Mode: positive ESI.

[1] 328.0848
(166.0322, 100) = C8H8NOS+ | (148.0215, 65) = C8H6NS+ | (98.9846, 44) | (85.0290, 22) = C4H5O2+ | (69.0342, 9) = C4H5O+ | (97.0290, 7) = C5H5O2+ | (127.0391, 5) = C6H7O3+ | (174.9922, 5) |
(145.0494, 4) = C6H9O4+
Interpretation: C14H18NO6S+; most likely C14H17NO6S as [M+H]+. No structure assigned. Class: Organooxygen compounds. (p = 1.00). CE 27.5.
Structure candidates for C14H17NO6S [M+H]+, most likely first: OCC1OC(OCc2nc3ccccc3s2)C(O)C(O)C1O (in silico) (20%); none of these (80%)

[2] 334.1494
(172.0968, 100) = C8H14NO3+ | (154.0862, 58) = C8H12NO2+ | (126.0915, 46) = C7H12NO+ | (137.0597, 39) = C8H9O2+ | (155.0702, 33) = C8H11O3+ | (85.0290, 20) = C4H5O2+ | (127.0755, 18) = C7H11O2+ | (109.0651, 17) = C7H9O+ |
(81.0705, 17) = C6H9+ | (162.0550, 11) = C9H8NO2+
Interpretation: The ion is C14H24NO8+. (p = 1.00). CE 27.5.

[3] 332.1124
(180.0655, 100) = C9H10NO3+ | (332.1125, 91) = C17H18NO6+ precursor | (123.0442, 58) = C7H7O2+ | (139.0389, 34) = C7H7O3+ | (147.0441, 21) = C9H7O2+ | (163.0390, 18) = C9H7O3+ | (164.0706, 18) = C9H10NO2+ | (194.0812, 17) = C10H12NO3+ |
(152.0706, 13) = C8H10NO2+ | (168.0654, 10) = C8H10NO3+
Interpretation: C17H18NO6+; most likely C17H17NO6 as [M+H]+. No structure assigned. (p = 0.94). CE 27.5.

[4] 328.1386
(148.0756, 100) = C9H10NO+ | (120.0809, 12) = C8H10N+ | (98.9846, 12) | (166.0862, 6) = C9H12NO2+ | (103.0545, 5) = C8H7+
Interpretation: C15H22NO7+; most likely C15H21NO7 as [M+H]+. No structure assigned. (p = 0.96). CE 27.5.

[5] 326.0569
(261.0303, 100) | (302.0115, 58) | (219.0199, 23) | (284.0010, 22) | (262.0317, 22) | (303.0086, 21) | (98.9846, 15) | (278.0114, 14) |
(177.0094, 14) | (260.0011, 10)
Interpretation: No confident match or formula. CE 27.5.

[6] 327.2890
(81.0705, 100) = C6H9+ | (95.0860, 93) = C7H11+ | (98.9846, 69) | (109.1015, 49) = C8H13+ | (69.0707, 41) = C5H9+ | (67.0550, 32) = C5H7+ | (93.0704, 30) = C7H9+ | (107.0858, 28) = C8H11+ |
(123.1171, 25) = C9H15+ | (83.0862, 25) = C6H11+
Interpretation: The ion is C20H39O3+. (p = 0.99). CE 27.5.

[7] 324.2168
(86.0970, 100) = C5H12N+ | (151.1117, 43) = C10H15O+ | (132.1020, 32) = C6H14NO2+ | (278.2115, 30) = C17H28NO2+ (CH2O2 lost) | (324.2169, 24) = C18H30NO4+ precursor | (133.1012, 18) = C10H13+ | (147.0441, 18) | (105.0703, 14) = C8H9+ |
(147.1168, 14) = C11H15+ | (93.0704, 11) = C7H9+
Interpretation: [M+H]+ of JA-L-Ile (C18H29NO4); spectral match. CCC=CCC1C(=O)CCC1CC(=O)NC(C(=O)O)C(C)CC Stereochemistry is not determined. CE 27.5.

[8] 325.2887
(325.2890, 100) = C24H37+ precursor | (95.0860, 65) = C7H11+ | (81.0705, 33) = C6H9+ | (109.1015, 31) = C8H13+ | (187.1481, 26) = C14H19+ | (69.0706, 24) = C5H9+ | (107.0858, 23) = C8H11+ | (119.0857, 22) = C9H11+ |
(161.1326, 22) = C12H17+ | (145.1011, 19) = C11H13+
Interpretation: The ion is C24H37+. (p = 0.94). CE 27.5.

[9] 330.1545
(150.0913, 100) = C9H12NO+ | (122.0966, 8) = C8H12N+ | (168.1020, 6) = C9H14NO2+ | (107.0733, 4)
Interpretation: C15H24NO7+; most likely C15H23NO7 as [M+H]+. No structure assigned. (p = 0.97). CE 27.5.

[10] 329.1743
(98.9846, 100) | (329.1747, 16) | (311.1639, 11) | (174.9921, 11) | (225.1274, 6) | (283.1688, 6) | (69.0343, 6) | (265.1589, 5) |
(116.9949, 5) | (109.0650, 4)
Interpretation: Unknown. CE 27.5.

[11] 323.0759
(155.0339, 100) = C7H7O4+ | (123.0443, 94) = C7H7O2+ | (139.0390, 34) = C7H7O3+ | (147.0442, 34) = C9H7O2+ | (152.0469, 22) | (124.0524, 20) | (165.0547, 13) = C9H9O3+ | (119.0496, 12) = C8H7O+ |
(68.9978, 10) = C3HO2+ | (153.0178, 9) = C7H5O4+
Interpretation: Level 3: related to the [M+H]+ ion of epicatechin, Oc1cc(O)c2c(c1)OC(c1ccc(O)c(O)c1)C(O)C2, with +O2 (+31.9898 Da). Ion C15H15O8+, neutral C15H14O8. The link is tentative. CE 27.5.

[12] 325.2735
(95.0860, 100) = C7H11+ | (81.0705, 75) = C6H9+ | (69.0706, 49) = C5H9+ | (109.1015, 47) = C8H13+ | (307.2628, 34) = C20H35O2+ (H2O lost) | (55.0551, 27) = C4H7+ | (123.1170, 25) = C9H15+ | (97.1016, 24) = C7H13+ |
(325.2734, 23) = C20H37O3+ precursor | (151.1481, 23) = C11H19+
Interpretation: The ion is C20H37O3+. (p = 1.00). CE 27.5.

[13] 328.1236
(149.0445, 100) = C5H9O5+ | (85.0290, 58) = C4H5O2+ | (98.9846, 31) | (103.0394, 14) = C4H7O3+ | (145.0496, 13) = C6H9O4+ | (97.0290, 8) = C5H5O2+ | (127.0392, 8) = C6H7O3+ | (69.0342, 7) = C4H5O+ |
(61.0293, 6) = C2H5O2+ | (101.0238, 6) = C4H5O3+
Interpretation: C11H22NO10+; most likely C11H18O10 as [M+NH4]+. No structure assigned. (p = 0.97). CE 27.5.

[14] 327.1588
(327.1588, 100) = C20H23O4+ precursor | (223.1117, 63) = C16H15O+ | (224.1194, 60) = C16H16O+• | (98.9846, 52) | (209.0960, 39) = C15H13O+ | (309.1483, 26) = C20H21O3+ (H2O lost) | (69.0342, 21) = C4H5O+ | (281.1535, 16) = C19H21O2+ (CH2O2 lost) |
(225.1268, 15) = C16H17O+ | (95.0496, 15) = C6H7O+
Interpretation: The ion is C20H23O4+. (p = 1.00). CE 27.5.

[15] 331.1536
(151.0753, 100) = C9H11O2+ | (137.0597, 76) = C8H9O2+ | (287.1276, 57) = C17H19O4+ (C2H4O lost) | (98.9846, 40) | (189.0909, 37) = C12H13O2+ | (255.1015, 32) = C16H15O3+ (C3H8O2 lost) | (227.1064, 31) = C15H15O2+ | (91.0547, 29) = C7H7+ |
(195.0804, 27) = C14H11O+ | (163.0754, 24) = C10H11O2+
Interpretation: The ion is C19H23O5+. (p = 1.00). CE 27.5.

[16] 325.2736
(95.0860, 100) = C7H11+ | (81.0705, 78) = C6H9+ | (69.0706, 50) = C5H9+ | (109.1015, 47) = C8H13+ | (307.2631, 28) = C20H35O2+ (H2O lost) | (55.0551, 27) = C4H7+ | (123.1170, 27) = C9H15+ | (97.1017, 26) = C7H13+ |
(67.0550, 24) = C5H7+ | (325.2740, 20) = C20H37O3+ precursor
Interpretation: The ion is C20H37O3+. (p = 1.00). CE 27.5.

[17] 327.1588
(137.0596, 100) = C8H9O2+ | (163.0752, 49) = C10H11O2+ | (98.9845, 43) | (133.0647, 33) = C9H9O+ | (131.0491, 18) = C9H7O+ | (103.0545, 17) = C8H7+ | (295.1324, 14) = C19H19O3+ (CH4O lost) | (327.1584, 14) = C20H23O4+ precursor |
(175.0389, 13) = C10H7O3+ | (151.0753, 11) = C9H11O2+
Interpretation: The ion is C20H23O4+. (p = 1.00). CE 27.5.
Structure candidates, most likely first: Secoisolariciresinol, COc1cc(CC(CO)C(CO)Cc2ccc(O)c(OC)c2)ccc1O as [M+H-2H2O]+ (30%); COc1ccc2c(c1)CC(C1COc3ccc(OC)cc3C1)CO2 as [M+H]+ (3%); none of these (67%)

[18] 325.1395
(145.0760, 100) = C9H9N2+ | (325.1392, 87) = C15H21N2O6+ precursor | (163.0865, 58) = C9H11N2O+ | (85.0290, 5) = C4H5O2+
Interpretation: C15H21N2O6+; most likely C15H20N2O6 as [M+H]+. No structure assigned. Class: Organooxygen compounds. (p = 0.99). CE 27.5.
Structure candidates for C15H20N2O6 [M+H]+, most likely first: Cc1ccc2nc(COC3OC(CO)C(O)C(O)C3O)[nH]c2c1 (in silico) (14%); none of these (86%)

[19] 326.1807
(87.0810, 100) = C5H11O+ | (147.1016, 73) = C7H15O3+ | (98.9846, 61) | (69.0707, 54) = C5H9+ | (119.1070, 21) = C6H15O2+ | (85.0290, 13) = C4H5O2+ | (174.9923, 10) | (281.0440, 6) |
(128.1074, 4) | (253.0494, 4)
Interpretation: C13H28NO8+; most likely C13H24O8 as [M+NH4]+. No structure assigned. (p = 0.96). CE 27.5.

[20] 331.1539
(151.0754, 100) = C9H11O2+ | (137.0597, 81) = C8H9O2+ | (287.1277, 54) = C17H19O4+ (C2H4O lost) | (255.1017, 34) = C16H15O3+ (C3H8O2 lost) | (189.0910, 33) = C12H13O2+ | (227.1066, 31) = C15H15O2+ | (91.0548, 29) = C7H7+ | (195.0806, 26) = C14H11O+ |
(163.0754, 23) = C10H11O2+ | (285.1122, 22) = C17H17O4+ (C2H6O lost)
Interpretation: The ion is C19H23O5+. (p = 1.00). CE 27.5.

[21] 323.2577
(123.1170, 100) = C9H15+ | (81.0705, 69) = C6H9+ | (69.0706, 29) = C5H9+ | (95.0860, 27) = C7H11+ | (97.1016, 27) = C7H13+ | (305.2473, 21) = C20H33O2+ (H2O lost) | (139.1117, 20) = C9H15O+ | (157.1223, 18) |
(55.0551, 16) = C4H7+ | (107.0859, 14) = C8H11+
Interpretation: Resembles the [M+H-H2O]+ spectrum of FA 18:1;O2 (m/z 297.2424); the precursor differs by +C2H2. Ion formula C20H35O3+. Suggests C2H2 more (two carbons and a double bond). Treat the relationship as a lead only. CE 27.5.

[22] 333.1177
(171.0651, 100) = C8H11O4+ | (139.0389, 99) = C7H7O3+ | (85.0290, 43) = C4H5O2+ | (111.0443, 42) = C6H7O2+ | (98.9846, 19) | (69.0342, 15) = C4H5O+ | (97.0288, 15) = C5H5O2+ | (127.0390, 9) = C6H7O3+ |
(65.0393, 8) = C5H5+ | (81.0341, 8) = C5H5O+
Interpretation: C14H21O9+; most likely C14H20O9 as [M+H]+. No structure assigned. Class: Organooxygen compounds. (p = 0.98). CE 27.5.
Structure candidates for C14H20O9 [M+H]+, most likely first: Koaburaside, COc1cc(OC2OC(CO)C(O)C(O)C2O)cc(OC)c1O (7%); Leonuriside A, COc1cc(O)cc(OC)c1OC1OC(CO)C(O)C(O)C1O (3%); none of these (90%)

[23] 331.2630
(331.2631, 100) = C22H35O2+ precursor | (95.0860, 29) = C7H11+ | (98.9846, 23) | (57.0708, 19) = C4H9+ | (109.1015, 19) = C8H13+ | (81.0705, 18) = C6H9+ | (313.2738, 17) | (71.0863, 13) = C5H11+ |
(69.0707, 13) = C5H9+ | (67.0550, 11) = C5H7+
Interpretation: The ion is C22H35O2+. (p = 0.99). CE 27.5.

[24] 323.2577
(85.0654, 100) = C5H9O+ | (57.0707, 85) = C4H9+ | (147.0440, 66) | (197.1901, 31) = C13H25O+ | (81.0705, 21) = C6H9+ | (119.0493, 18) = C8H7O+ | (305.2471, 18) = C20H33O2+ (H2O lost) | (91.0547, 17) = C7H7+ |
(55.0550, 14) = C4H7+ | (93.0704, 13) = C7H9+
Interpretation: The ion is C20H35O3+. (p = 1.00). CE 27.5.

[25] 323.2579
(57.0707, 100) = C4H9+ | (85.0654, 98) = C5H9O+ | (197.1899, 34) = C13H25O+ | (109.0651, 10) = C7H9O+ | (55.0551, 8) = C4H7+ | (305.2473, 8) = C20H33O2+ (H2O lost) | (97.1017, 8) = C7H13+ | (123.1170, 6) = C9H15+ |
(81.0706, 6) = C6H9+ | (135.0806, 5) = C9H11O+
Interpretation: The ion is C20H35O3+. Class: Prenol lipids. (p = 1.00). CE 27.5.

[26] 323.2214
(291.1952, 100) = C18H27O3+ (CH4O lost) | (305.2112, 18) = C19H29O3+ (H2O lost) | (55.0551, 16) = C4H7+ | (97.1017, 16) = C7H13+ | (69.0707, 15) = C5H9+ | (67.0550, 14) = C5H7+ | (125.0962, 14) = C8H13O+ | (81.0705, 14) = C6H9+ |
(93.0704, 13) = C7H9+ | (79.0549, 13) = C6H7+
Interpretation: The ion is C19H31O4+. (p = 1.00). CE 27.5.

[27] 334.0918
(162.0549, 100) = C9H8NO2+ | (190.0498, 22) = C10H8NO3+ | (316.0814, 17) = C16H14NO6+ (H2O lost) | (334.0918, 15) = C16H16NO7+ precursor
Interpretation: Best ion formula, uncertain: C16H16NO7+. (p = 0.64). CE 27.5.

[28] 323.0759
(155.0338, 100) = C7H7O4+ | (123.0442, 88) = C7H7O2+ | (139.0390, 35) = C7H7O3+ | (124.0523, 22) | (147.0440, 20) = C9H7O2+ | (152.0469, 17) | (153.0182, 10) = C7H5O4+ | (165.0550, 8) = C9H9O3+ |
(95.0498, 8) = C6H7O+ | (151.0386, 7) = C8H7O3+
Interpretation: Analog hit: epicatechin | Oc1cc(O)c2c(c1)OC(c1ccc(O)c(O)c1)C(O)C2 | [M+H]+ | delta +31.9898 | +O2. Likely C15H14O8, observed as [M+H]+. Treat the relationship as a lead only. CE 27.5.

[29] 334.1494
(137.0597, 100) = C8H9O2+ | (85.0290, 23) = C4H5O2+ | (155.0701, 11) = C8H11O3+ | (91.0547, 10) = C7H7+ | (145.0495, 7) = C6H9O4+ | (97.0288, 7) = C5H5O2+ | (69.0344, 6) = C4H5O+ | (119.0496, 6) = C8H7O+ |
(180.0863, 6) = C6H14NO5+ | (127.0390, 5) = C6H7O3+
Interpretation: C14H24NO8+; most likely C14H20O8 as [M+NH4]+. No structure assigned. (p = 0.99). CE 27.5.
Structure candidates for C14H20O8 [M+NH4]+, most likely first: 2-Hydroxy-4-(2-hydroxyethyl)phenyl-beta-D-glucopyranoside, OCCc1ccc(OC2OC(CO)C(O)C(O)C2O)c(O)c1 (20%); Cimidahurinine, OCCc1ccc(O)c(OC2OC(CO)C(O)C(O)C2O)c1 (9%); none of these (71%)

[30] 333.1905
(85.0291, 100) = C4H5O2+ | (113.0964, 99) = C7H13O+ | (153.1275, 95) = C10H17O+ | (95.0860, 66) = C7H11+ | (171.1380, 63) = C10H19O2+ | (127.1119, 54) = C8H15O+ | (69.0342, 34) = C4H5O+ | (97.0289, 30) = C5H5O2+ |
(145.0498, 27) = C6H9O4+ | (109.1016, 23) = C8H13+
Interpretation: The ion is C16H29O7+. (p = 1.00). CE 27.5.

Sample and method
Source given for the study: Vernicia fordii
Acquired on: Q Exactive
Project: Reference metabolome of Vernicia fordii, several tissues, redundant spectra removed
